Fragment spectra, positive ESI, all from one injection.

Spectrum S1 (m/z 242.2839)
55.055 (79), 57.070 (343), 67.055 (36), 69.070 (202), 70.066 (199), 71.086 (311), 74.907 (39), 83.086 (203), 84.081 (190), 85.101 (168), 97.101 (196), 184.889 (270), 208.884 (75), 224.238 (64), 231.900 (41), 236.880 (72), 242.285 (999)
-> The ion is C16H36N+. Class: Organonitrogen compounds. Elutes at 5.6 min.
Fragment ions: 55.055 C4H7+; 57.070 C4H9+; 69.070 C5H9+; 71.086 C5H11+; 83.086 C6H11+; 85.101 C6H13+; 97.101 C7H13+; 242.285 C16H36N+ precursor

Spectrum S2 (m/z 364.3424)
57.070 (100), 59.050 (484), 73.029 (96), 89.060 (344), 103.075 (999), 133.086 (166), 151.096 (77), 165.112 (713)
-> Ion C20H46NO4+, likely [M+NH4]+ of C20H42O4; structure open. Class: Organooxygen compounds. Elutes at 5.7 min.
Ranked candidates for C20H42O4 [M+NH4]+: 49% 1-[2-[2-(2-methoxyethoxy)ethoxy]ethoxy]tridecane, CCCCCCCCCCCCCOCCOCCOCCOC; 4% CCCCCCCCCCCC(C)OCCOCCOCCOC (in silico); 47% something else
Fragment ions: 57.070 C4H9+; 59.050 C3H7O+; 73.029 C3H5O2+; 103.075 C5H11O2+; 151.096 C6H15O4+; 165.112 C7H17O4+

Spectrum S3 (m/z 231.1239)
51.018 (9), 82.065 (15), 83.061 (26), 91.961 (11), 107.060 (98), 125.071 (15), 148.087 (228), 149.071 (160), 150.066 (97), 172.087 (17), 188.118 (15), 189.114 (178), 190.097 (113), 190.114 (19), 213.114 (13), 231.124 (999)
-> The ion is C12H15N4O+. Elutes at 5.7 min.
Fragment ions: 82.065 C5H8N+; 83.061 C4H7N2+; 107.060 C6H7N2+; 125.071 C6H9N2O+; 148.087 C8H10N3+ (loss of C4H5NO); 149.071 C8H9N2O+ (loss of C4H6N2); 150.066 C7H8N3O+ (loss of C5H7N); 172.087 C10H10N3+ (loss of C2H5NO); 188.118 C11H14N3+ (loss of HNCO); 189.114 C10H13N4+ (loss of C2H2O); 190.097 C10H12N3O+ (loss of C2H3N); 213.114 C12H13N4+ (loss of H2O); 231.124 C12H15N4O+ precursor

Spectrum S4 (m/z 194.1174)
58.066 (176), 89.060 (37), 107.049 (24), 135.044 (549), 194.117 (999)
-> The ion is C11H16NO2+. Elutes at 5.7 min.
Ranked candidates for C11H16NO2 [M]+: 41% (4-carboxyphenyl)methyl-trimethylazanium, C[N+](C)(C)Cc1ccc(C(=O)O)cc1; 59% something else
Fragment ions: 58.066 C3H8N+; 107.049 C7H7O+ (loss of C4H9NO); 135.044 C8H7O2+ (loss of C3H9N); 194.117 C11H16NO2+ precursor

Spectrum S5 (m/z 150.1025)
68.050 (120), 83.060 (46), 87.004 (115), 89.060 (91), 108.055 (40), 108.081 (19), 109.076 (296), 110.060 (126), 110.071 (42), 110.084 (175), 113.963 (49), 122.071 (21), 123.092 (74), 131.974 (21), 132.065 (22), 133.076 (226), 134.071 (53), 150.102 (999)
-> The ion is C8H12N3+. Elutes at 5.8 min.
Fragment ions: 68.050 C4H6N+ (loss of C4H6N2); 83.060 C4H7N2+ (loss of C4H5N); 108.055 C5H6N3+ (loss of C3H6); 108.081 C7H10N+ (loss of CH2N2); 109.076 C6H9N2+ (loss of C2H3N); 110.071 C5H8N3+ (loss of C3H4); 122.071 C6H8N3+ (loss of C2H4); 123.092 C7H11N2+ (loss of HCN); 133.076 C8H9N2+ (loss of NH3); 134.071 C7H8N3+ (loss of CH4); 150.102 C8H12N3+ precursor

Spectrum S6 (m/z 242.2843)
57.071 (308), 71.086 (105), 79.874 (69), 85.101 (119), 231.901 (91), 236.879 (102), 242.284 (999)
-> The ion is C16H36N+. Class: Organonitrogen compounds. Elutes at 5.8 min.
Fragment ions: 57.071 C4H9+; 71.086 C5H11+; 85.101 C6H13+; 242.284 C16H36N+ precursor

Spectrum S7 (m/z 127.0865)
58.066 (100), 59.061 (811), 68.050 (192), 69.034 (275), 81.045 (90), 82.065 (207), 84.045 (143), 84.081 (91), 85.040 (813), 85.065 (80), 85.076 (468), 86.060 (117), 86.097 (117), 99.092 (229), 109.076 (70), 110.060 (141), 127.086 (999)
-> The ion is C6H11N2O+. Elutes at 5.9 min.
Fragment ions: 58.066 C3H8N+ (loss of C3H3NO); 59.061 C2H7N2+ (loss of C4H4O); 68.050 C4H6N+ (loss of C2H5NO); 69.034 C4H5O+ (loss of C2H6N2); 81.045 C4H5N2+ (loss of C2H6O); 82.065 C5H8N+ (loss of CH3NO); 84.045 C4H6NO+ (loss of C2H5N); 84.081 C5H10N+ (loss of HNCO); 85.040 C3H5N2O+ (loss of C3H6); 85.065 C5H9O+ (loss of CH2N2); 85.076 C4H9N2+ (loss of C2H2O); 86.060 C4H8NO+ (loss of C2H3N); 99.092 C5H11N2+ (loss of CO); 109.076 C6H9N2+ (loss of H2O); 110.060 C6H8NO+ (loss of NH3); 127.086 C6H11N2O+ precursor

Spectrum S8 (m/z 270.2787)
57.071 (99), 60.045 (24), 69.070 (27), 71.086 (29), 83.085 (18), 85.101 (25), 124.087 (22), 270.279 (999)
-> Ion C17H36NO+, likely [M+H]+ of C17H35NO; structure open. Elutes at 5.9 min.
Ranked candidates for C17H35NO [M+H]+: 6% N-hexadecylformamide, CCCCCCCCCCCCCCCCNC=O; 6% Capsi-amide, CC(=O)NCCCCCCCCCCCCC(C)C; 88% something else
Fragment ions: 57.071 C4H9+; 60.045 C2H6NO+; 69.070 C5H9+; 71.086 C5H11+; 83.085 C6H11+; 85.101 C6H13+; 270.279 C17H36NO+ precursor

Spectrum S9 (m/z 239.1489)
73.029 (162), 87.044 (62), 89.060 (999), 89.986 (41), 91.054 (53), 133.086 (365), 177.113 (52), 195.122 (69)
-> The ion is C10H23O6+. Class: Organooxygen compounds. Elutes at 5.9 min.
Fragment ions: 73.029 C3H5O2+; 87.044 C4H7O2+; 89.060 C4H9O2+; 91.054 C7H7+; 133.086 C6H13O3+; 177.113 C8H17O4+ (loss of C2H6O2); 195.122 C8H19O5+ (loss of C2H4O)

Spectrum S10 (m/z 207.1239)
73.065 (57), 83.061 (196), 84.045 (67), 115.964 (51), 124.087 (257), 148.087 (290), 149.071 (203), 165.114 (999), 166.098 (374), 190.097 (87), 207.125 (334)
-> The ion is C10H15N4O+. Elutes at 5.9 min.
Fragment ions: 73.065 C4H9O+; 83.061 C4H7N2+; 84.045 C4H6NO+; 124.087 C6H10N3+ (loss of C4H5NO); 148.087 C8H10N3+ (loss of C2H5NO); 149.071 C8H9N2O+ (loss of C2H6N2); 165.114 C8H13N4+ (loss of C2H2O); 166.098 C8H12N3O+ (loss of C2H3N); 190.097 C10H12N3O+ (loss of NH3); 207.125 C10H15N4O+ precursor

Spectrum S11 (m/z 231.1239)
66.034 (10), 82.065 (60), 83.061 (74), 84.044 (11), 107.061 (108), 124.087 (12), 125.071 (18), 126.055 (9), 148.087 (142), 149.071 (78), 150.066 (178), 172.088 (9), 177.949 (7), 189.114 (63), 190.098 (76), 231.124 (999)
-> The ion is C12H15N4O+. Elutes at 6.0 min.
Fragment ions: 66.034 C4H4N+; 82.065 C5H8N+; 83.061 C4H7N2+; 84.044 C4H6NO+; 107.061 C6H7N2+; 124.087 C6H10N3+; 125.071 C6H9N2O+; 148.087 C8H10N3+ (loss of C4H5NO); 149.071 C8H9N2O+ (loss of C4H6N2); 150.066 C7H8N3O+ (loss of C5H7N); 189.114 C10H13N4+ (loss of C2H2O); 190.098 C10H12N3O+ (loss of C2H3N); 231.124 C12H15N4O+ precursor

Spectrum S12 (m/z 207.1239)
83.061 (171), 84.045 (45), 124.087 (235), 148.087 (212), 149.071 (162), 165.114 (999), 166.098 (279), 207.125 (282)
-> Ion C10H15N4O+, likely [M+H]+ of C10H14N4O; structure open. Elutes at 6.1 min.
Fragment ions: 83.061 C4H7N2+; 84.045 C4H6NO+; 124.087 C6H10N3+ (loss of C4H5NO); 148.087 C8H10N3+ (loss of C2H5NO); 149.071 C8H9N2O+ (loss of C2H6N2); 165.114 C8H13N4+ (loss of C2H2O); 166.098 C8H12N3O+ (loss of C2H3N); 207.125 C10H15N4O+ precursor

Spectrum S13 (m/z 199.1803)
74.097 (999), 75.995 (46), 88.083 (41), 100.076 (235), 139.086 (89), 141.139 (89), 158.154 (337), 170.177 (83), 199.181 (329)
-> The ion is C11H23N2O+. Elutes at 6.1 min.
Fragment ions: 74.097 C4H12N+; 100.076 C5H10NO+ (loss of C6H13N); 141.139 C8H17N2+ (loss of C3H6O); 158.154 C9H20NO+ (loss of C2H3N); 199.181 C11H23N2O+ precursor

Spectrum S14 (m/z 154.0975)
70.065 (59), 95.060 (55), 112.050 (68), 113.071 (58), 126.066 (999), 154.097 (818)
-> The ion is C7H12N3O+. Elutes at 6.1 min.
Fragment ions: 70.065 C4H8N+ (loss of C3H4N2O); 95.060 C5H7N2+ (loss of C2H5NO); 112.050 C4H6N3O+ (loss of C3H6); 113.071 C5H9N2O+ (loss of C2H3N); 126.066 C5H8N3O+ (loss of C2H4); 154.097 C7H12N3O+ precursor

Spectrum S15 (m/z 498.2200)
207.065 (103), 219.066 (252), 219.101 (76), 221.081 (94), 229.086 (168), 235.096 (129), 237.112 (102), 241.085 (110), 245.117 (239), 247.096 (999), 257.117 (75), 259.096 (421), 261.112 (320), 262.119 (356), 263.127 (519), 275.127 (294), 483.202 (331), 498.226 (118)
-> Unassigned. Elutes at 6.1 min.

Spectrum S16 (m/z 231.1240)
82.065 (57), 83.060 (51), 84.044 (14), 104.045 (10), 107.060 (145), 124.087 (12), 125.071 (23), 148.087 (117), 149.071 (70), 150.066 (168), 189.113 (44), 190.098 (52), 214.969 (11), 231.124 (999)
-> The ion is C12H15N4O+. Elutes at 6.2 min.
Fragment ions: 82.065 C5H8N+; 83.060 C4H7N2+; 84.044 C4H6NO+; 107.060 C6H7N2+; 124.087 C6H10N3+; 125.071 C6H9N2O+; 148.087 C8H10N3+ (loss of C4H5NO); 149.071 C8H9N2O+ (loss of C4H6N2); 150.066 C7H8N3O+ (loss of C5H7N); 189.113 C10H13N4+ (loss of C2H2O); 190.098 C10H12N3O+ (loss of C2H3N); 231.124 C12H15N4O+ precursor

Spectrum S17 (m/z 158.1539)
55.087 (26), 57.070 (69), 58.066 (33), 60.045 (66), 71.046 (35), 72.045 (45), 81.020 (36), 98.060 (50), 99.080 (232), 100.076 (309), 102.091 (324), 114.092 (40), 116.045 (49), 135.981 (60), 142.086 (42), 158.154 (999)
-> Ion C9H20NO+, likely [M+H]+ of C9H19NO; structure open. Elutes at 6.2 min.
Ranked candidates for C9H19NO [M+H]+: 8% N,N-dibutylformamide, CCCCN(C=O)CCCC; 5% N-heptylacetamide, CCCCCCCNC(C)=O; 5% 3-methyl-N-propylpentanamide, CCCNC(=O)CC(C)CC; 82% something else
Fragment ions: 57.070 C4H9+; 58.066 C3H8N+; 60.045 C2H6NO+ (loss of C7H14); 72.045 C3H6NO+ (loss of C6H14); 99.080 C6H11O+ (loss of C3H9N); 100.076 C5H10NO+ (loss of C4H10); 102.091 C5H12NO+ (loss of C4H8); 114.092 C6H12NO+ (loss of C3H8); 158.154 C9H20NO+ precursor

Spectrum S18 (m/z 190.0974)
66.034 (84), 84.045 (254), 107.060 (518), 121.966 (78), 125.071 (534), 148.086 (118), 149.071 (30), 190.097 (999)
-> The ion is C10H12N3O+. Elutes at 6.2 min.
Fragment ions: 66.034 C4H4N+; 84.045 C4H6NO+; 107.060 C6H7N2+ (loss of C4H5NO); 125.071 C6H9N2O+ (loss of C4H3N); 148.086 C8H10N3+ (loss of C2H2O); 149.071 C8H9N2O+ (loss of C2H3N); 190.097 C10H12N3O+ precursor

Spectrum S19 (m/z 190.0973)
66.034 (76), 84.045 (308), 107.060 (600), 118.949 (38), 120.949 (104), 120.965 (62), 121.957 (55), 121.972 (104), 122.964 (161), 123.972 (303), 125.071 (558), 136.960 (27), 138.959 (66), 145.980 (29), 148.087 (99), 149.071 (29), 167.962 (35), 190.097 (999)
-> Ion C10H12N3O+, likely [M+H]+ of C10H11N3O; structure open. Elutes at 6.4 min.
Ranked candidates for C10H11N3O [M+H]+: 20% Cc1cc(C)n2c(=O)cc(C)nc2n1 (in silico); 80% something else
Fragment ions: 66.034 C4H4N+; 84.045 C4H6NO+; 107.060 C6H7N2+ (loss of C4H5NO); 125.071 C6H9N2O+ (loss of C4H3N); 148.087 C8H10N3+ (loss of C2H2O); 149.071 C8H9N2O+ (loss of C2H3N); 190.097 C10H12N3O+ precursor

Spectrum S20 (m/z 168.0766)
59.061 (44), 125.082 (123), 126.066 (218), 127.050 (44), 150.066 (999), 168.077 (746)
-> Ion C7H10N3O2+, likely [M+H]+ of C7H9N3O2; structure open. Elutes at 6.5 min.
Ranked candidates for C7H9N3O2 [M+H]+: 6% N-(6-methoxypyrimidin-4-yl)acetamide, COc1cc(NC(C)=O)ncn1; 4% CC(=O)c1c(N)nc(C)[nH]c1=O (in silico); 3% N-(2-methyl-6-oxo-1H-pyrimidin-4-yl)acetamide, CC(=O)Nc1cc(=O)[nH]c(C)n1 (in silico); 87% something else
Fragment ions: 59.061 C2H7N2+; 126.066 C5H8N3O+ (loss of C2H2O); 127.050 C5H7N2O2+ (loss of C2H3N); 150.066 C7H8N3O+ (loss of H2O); 168.077 C7H10N3O2+ precursor

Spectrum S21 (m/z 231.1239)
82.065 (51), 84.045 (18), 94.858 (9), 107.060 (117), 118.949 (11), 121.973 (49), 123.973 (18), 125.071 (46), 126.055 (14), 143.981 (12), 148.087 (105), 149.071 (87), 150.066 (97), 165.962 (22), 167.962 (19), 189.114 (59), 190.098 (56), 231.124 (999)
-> The ion is C12H15N4O+. Elutes at 6.5 min.
Fragment ions: 82.065 C5H8N+; 84.045 C4H6NO+; 107.060 C6H7N2+; 125.071 C6H9N2O+; 148.087 C8H10N3+ (loss of C4H5NO); 149.071 C8H9N2O+ (loss of C4H6N2); 150.066 C7H8N3O+ (loss of C5H7N); 189.114 C10H13N4+ (loss of C2H2O); 190.098 C10H12N3O+ (loss of C2H3N); 231.124 C12H15N4O+ precursor

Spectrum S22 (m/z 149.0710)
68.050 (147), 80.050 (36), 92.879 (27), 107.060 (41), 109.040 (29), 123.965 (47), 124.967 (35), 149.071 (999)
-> The ion is C8H9N2O+. Elutes at 6.6 min.
Fragment ions: 68.050 C4H6N+ (loss of C4H3NO); 80.050 C5H6N+ (loss of C3H3NO); 107.060 C6H7N2+ (loss of C2H2O); 109.040 C5H5N2O+ (loss of C3H4); 149.071 C8H9N2O+ precursor

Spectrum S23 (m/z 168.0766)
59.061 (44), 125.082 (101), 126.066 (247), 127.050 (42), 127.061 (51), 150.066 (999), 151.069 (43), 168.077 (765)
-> Ion C7H10N3O2+, likely [M+H]+ of C7H9N3O2; structure open. Elutes at 6.6 min.
Ranked candidates for C7H9N3O2 [M+H]+: 6% N-(6-methoxypyrimidin-4-yl)acetamide, COc1cc(NC(C)=O)ncn1; 4% CC(=O)c1c(N)nc(C)[nH]c1=O (in silico); 3% N-(2-methyl-6-oxo-1H-pyrimidin-4-yl)acetamide, CC(=O)Nc1cc(=O)[nH]c(C)n1 (in silico); 87% something else
Fragment ions: 59.061 C2H7N2+; 126.066 C5H8N3O+ (loss of C2H2O); 127.050 C5H7N2O2+ (loss of C2H3N); 150.066 C7H8N3O+ (loss of H2O); 168.077 C7H10N3O2+ precursor

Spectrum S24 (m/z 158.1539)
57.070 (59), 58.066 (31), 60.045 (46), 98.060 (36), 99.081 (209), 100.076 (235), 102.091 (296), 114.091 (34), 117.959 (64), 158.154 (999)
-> The ion is C9H20NO+. Elutes at 6.7 min.
Fragment ions: 57.070 C4H9+; 58.066 C3H8N+; 60.045 C2H6NO+ (loss of C7H14); 99.081 C6H11O+ (loss of C3H9N); 100.076 C5H10NO+ (loss of C4H10); 102.091 C5H12NO+ (loss of C4H8); 114.091 C6H12NO+ (loss of C3H8); 158.154 C9H20NO+ precursor

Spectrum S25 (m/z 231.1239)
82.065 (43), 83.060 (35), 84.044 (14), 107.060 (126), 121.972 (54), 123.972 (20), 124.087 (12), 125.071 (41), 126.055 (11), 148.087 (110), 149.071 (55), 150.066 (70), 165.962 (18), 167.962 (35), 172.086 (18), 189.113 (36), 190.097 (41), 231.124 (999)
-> The ion is C12H15N4O+. Elutes at 6.7 min.
Fragment ions: 82.065 C5H8N+; 83.060 C4H7N2+; 84.044 C4H6NO+; 107.060 C6H7N2+; 124.087 C6H10N3+; 125.071 C6H9N2O+; 148.087 C8H10N3+ (loss of C4H5NO); 149.071 C8H9N2O+ (loss of C4H6N2); 150.066 C7H8N3O+ (loss of C5H7N); 172.086 C10H10N3+ (loss of C2H5NO); 189.113 C10H13N4+ (loss of C2H2O); 190.097 C10H12N3O+ (loss of C2H3N); 231.124 C12H15N4O+ precursor

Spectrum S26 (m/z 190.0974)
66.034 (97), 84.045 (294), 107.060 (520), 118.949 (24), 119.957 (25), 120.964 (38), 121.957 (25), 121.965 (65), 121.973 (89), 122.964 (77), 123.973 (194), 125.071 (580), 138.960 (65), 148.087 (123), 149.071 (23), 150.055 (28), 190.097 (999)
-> Ion C10H12N3O+, likely [M+H]+ of C10H11N3O; structure open. Elutes at 6.8 min.
Ranked candidates for C10H11N3O [M+H]+: 20% Cc1cc(C)n2c(=O)cc(C)nc2n1 (in silico); 80% something else
Fragment ions: 66.034 C4H4N+; 84.045 C4H6NO+; 107.060 C6H7N2+ (loss of C4H5NO); 125.071 C6H9N2O+ (loss of C4H3N); 148.087 C8H10N3+ (loss of C2H2O); 149.071 C8H9N2O+ (loss of C2H3N); 190.097 C10H12N3O+ precursor

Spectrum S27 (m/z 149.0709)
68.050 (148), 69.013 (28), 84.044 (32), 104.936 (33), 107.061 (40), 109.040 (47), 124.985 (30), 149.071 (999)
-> The ion is C8H9N2O+. Elutes at 6.8 min.
Fragment ions: 68.050 C4H6N+ (loss of C4H3NO); 84.044 C4H6NO+ (loss of C4H3N); 107.061 C6H7N2+ (loss of C2H2O); 109.040 C5H5N2O+ (loss of C3H4); 149.071 C8H9N2O+ precursor

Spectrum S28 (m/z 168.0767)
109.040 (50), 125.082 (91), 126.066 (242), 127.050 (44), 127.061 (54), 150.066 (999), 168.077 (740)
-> Ion C7H10N3O2+, likely [M+H]+ of C7H9N3O2; structure open. Elutes at 6.8 min.
Ranked candidates for C7H9N3O2 [M+H]+: 6% N-(6-methoxypyrimidin-4-yl)acetamide, COc1cc(NC(C)=O)ncn1; 4% CC(=O)c1c(N)nc(C)[nH]c1=O (in silico); 3% N-(2-methyl-6-oxo-1H-pyrimidin-4-yl)acetamide, CC(=O)Nc1cc(=O)[nH]c(C)n1 (in silico); 87% something else
Fragment ions: 109.040 C5H5N2O+ (loss of C2H5NO); 126.066 C5H8N3O+ (loss of C2H2O); 127.050 C5H7N2O2+ (loss of C2H3N); 150.066 C7H8N3O+ (loss of H2O); 168.077 C7H10N3O2+ precursor

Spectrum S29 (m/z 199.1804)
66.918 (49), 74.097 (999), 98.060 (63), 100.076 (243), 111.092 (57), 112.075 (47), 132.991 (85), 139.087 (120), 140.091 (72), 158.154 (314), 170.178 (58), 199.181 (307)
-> The ion is C11H23N2O+. Elutes at 6.8 min.
Fragment ions: 74.097 C4H12N+; 98.060 C5H8NO+; 100.076 C5H10NO+ (loss of C6H13N); 111.092 C6H11N2+ (loss of C5H12O); 112.075 C6H10NO+ (loss of C5H13N); 158.154 C9H20NO+ (loss of C2H3N); 199.181 C11H23N2O+ precursor

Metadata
Source given for the study: environmental samples
Instrument: Q Exactive
Preparation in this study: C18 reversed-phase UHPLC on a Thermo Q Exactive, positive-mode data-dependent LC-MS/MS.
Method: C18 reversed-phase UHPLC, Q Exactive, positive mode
Project: EMP 500 Metabolomics
